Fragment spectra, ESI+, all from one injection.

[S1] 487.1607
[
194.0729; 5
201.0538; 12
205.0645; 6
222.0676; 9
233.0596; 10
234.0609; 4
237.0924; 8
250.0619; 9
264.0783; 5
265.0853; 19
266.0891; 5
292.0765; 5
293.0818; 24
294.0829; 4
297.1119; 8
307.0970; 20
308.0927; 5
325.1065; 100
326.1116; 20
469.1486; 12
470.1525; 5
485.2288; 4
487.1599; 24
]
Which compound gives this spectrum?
Ion formula C25H27O10+; adduct and structure open. RT = 3.6 min.
Assigned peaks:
- m/z 201.0538 C12H9O3+
- m/z 205.0645 C15H9O+
- m/z 233.0596 C16H9O2+
- m/z 237.0924 C16H13O2+
- m/z 265.0853 C17H13O3+
- m/z 293.0818 C18H13O4+
- m/z 297.1119 C18H17O4+
- m/z 307.0970 C19H15O4+
- m/z 325.1065 C19H17O5+
- m/z 469.1486 C25H25O9+ (H2O lost)
- m/z 487.1599 C25H27O10+ (precursor)

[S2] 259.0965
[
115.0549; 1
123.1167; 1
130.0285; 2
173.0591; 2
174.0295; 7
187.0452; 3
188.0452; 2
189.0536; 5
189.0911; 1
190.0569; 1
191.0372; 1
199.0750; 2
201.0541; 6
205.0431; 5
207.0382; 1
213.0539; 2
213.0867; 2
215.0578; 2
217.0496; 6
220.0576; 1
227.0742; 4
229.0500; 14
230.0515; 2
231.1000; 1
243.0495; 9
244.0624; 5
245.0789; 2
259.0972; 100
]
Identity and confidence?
Ion formula C15H15O4+; adduct and structure open. RT = 3.7 min.
Structure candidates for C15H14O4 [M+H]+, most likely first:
- 5-Methoxyseselin, COc1cc2c(c3oc(=O)ccc13)C=CC(C)(C)O2, p=0.24
- 4-methoxy-8,8-dimethylpyrano[2,3-f]chromen-2-one, COc1cc(=O)oc2c3c(ccc12)OC(C)(C)C=C3, p=0.13
- 3-methoxy-8,8-dimethylpyrano[2,3-f]chromen-2-one, COc1cc2ccc3c(c2oc1=O)C=CC(C)(C)O3, p=0.04
- not listed, p=0.59
Assigned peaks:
- m/z 115.0549 C9H7+
- m/z 173.0591 C11H9O2+ (C4H6O2 lost)
- m/z 189.0536 C11H9O3+ (C4H6O lost)
- m/z 189.0911 C12H13O2+ (C3H2O2 lost)
- m/z 199.0750 C13H11O2+ (C2H4O2 lost)
- m/z 201.0541 C12H9O3+ (C3H6O lost)
- m/z 213.0539 C13H9O3+ (C2H6O lost)
- m/z 217.0496 C12H9O4+ (C3H6 lost)
- m/z 229.0500 C13H9O4+ (C2H6 lost)
- m/z 231.1000 C14H15O3+ (CO lost)
- m/z 245.0789 C14H13O4+ (CH2 lost)
- m/z 259.0972 C15H15O4+ (precursor)

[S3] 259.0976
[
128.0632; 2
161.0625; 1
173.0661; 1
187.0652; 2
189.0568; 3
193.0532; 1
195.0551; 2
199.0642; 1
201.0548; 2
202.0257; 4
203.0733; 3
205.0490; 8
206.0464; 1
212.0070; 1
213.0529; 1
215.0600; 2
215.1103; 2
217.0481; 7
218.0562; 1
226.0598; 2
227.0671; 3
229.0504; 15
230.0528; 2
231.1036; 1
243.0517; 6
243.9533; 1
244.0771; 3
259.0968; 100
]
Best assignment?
Ion formula C15H15O4+; adduct and structure open. RT = 3.8 min.
Assigned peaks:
- m/z 201.0548 C12H9O3+ (C3H6O lost)
- m/z 205.0490 C11H9O4+ (C4H6 lost)
- m/z 213.0529 C13H9O3+ (C2H6O lost)
- m/z 217.0481 C12H9O4+ (C3H6 lost)
- m/z 229.0504 C13H9O4+ (C2H6 lost)
- m/z 259.0968 C15H15O4+ (precursor)

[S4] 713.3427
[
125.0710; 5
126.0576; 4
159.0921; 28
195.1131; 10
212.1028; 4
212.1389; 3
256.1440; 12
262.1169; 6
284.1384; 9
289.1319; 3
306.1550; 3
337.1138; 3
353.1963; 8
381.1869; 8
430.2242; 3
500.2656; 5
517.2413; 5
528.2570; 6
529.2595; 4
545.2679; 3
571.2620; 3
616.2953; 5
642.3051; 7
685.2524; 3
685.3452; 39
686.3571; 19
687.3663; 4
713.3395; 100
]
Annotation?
Ion C37H45N8O7+, likely [M+H]+ of C37H44N8O7; structure open. RT = 4.0 min.
Structure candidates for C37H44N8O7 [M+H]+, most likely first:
- CC1NC(=O)CNC(=O)CNC(=O)C(Cc2ccccc2)NC(=O)C(Cc2c[nH]c3ccccc23)NC(=O)C2CCCN2C(=O)C2CCCN2C1=O (in silico), p=0.21
- not listed, p=0.79
Assigned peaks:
- m/z 125.0710 C6H9N2O+
- m/z 159.0921 C10H11N2+
- m/z 195.1131 C10H15N2O2+
- m/z 212.1028 C9H14N3O3+
- m/z 212.1389 C10H18N3O2+
- m/z 256.1440 C15H18N3O+
- m/z 284.1384 C16H18N3O2+
- m/z 642.3051 C34H40N7O6+ (C3H5NO lost)
- m/z 685.3452 C36H45N8O6+ (CO lost)
- m/z 713.3395 C37H45N8O7+ (precursor)

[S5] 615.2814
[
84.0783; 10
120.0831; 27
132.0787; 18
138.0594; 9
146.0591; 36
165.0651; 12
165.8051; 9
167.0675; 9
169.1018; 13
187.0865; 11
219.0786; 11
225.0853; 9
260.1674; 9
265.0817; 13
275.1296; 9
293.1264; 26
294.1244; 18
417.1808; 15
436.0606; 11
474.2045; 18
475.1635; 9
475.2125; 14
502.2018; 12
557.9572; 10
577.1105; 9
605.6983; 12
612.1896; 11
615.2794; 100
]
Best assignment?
No annotation. RT = 4.1 min

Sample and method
Species: Citrus sinensis
Acquired on: maXis 4G
Preparation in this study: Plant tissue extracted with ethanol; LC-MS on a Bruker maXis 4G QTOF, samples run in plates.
Hlb disease rating: 3.5
Genotype: rootstock: Swingle
Strain: Hamlin
Health: Sick
Material: Budwood
Project: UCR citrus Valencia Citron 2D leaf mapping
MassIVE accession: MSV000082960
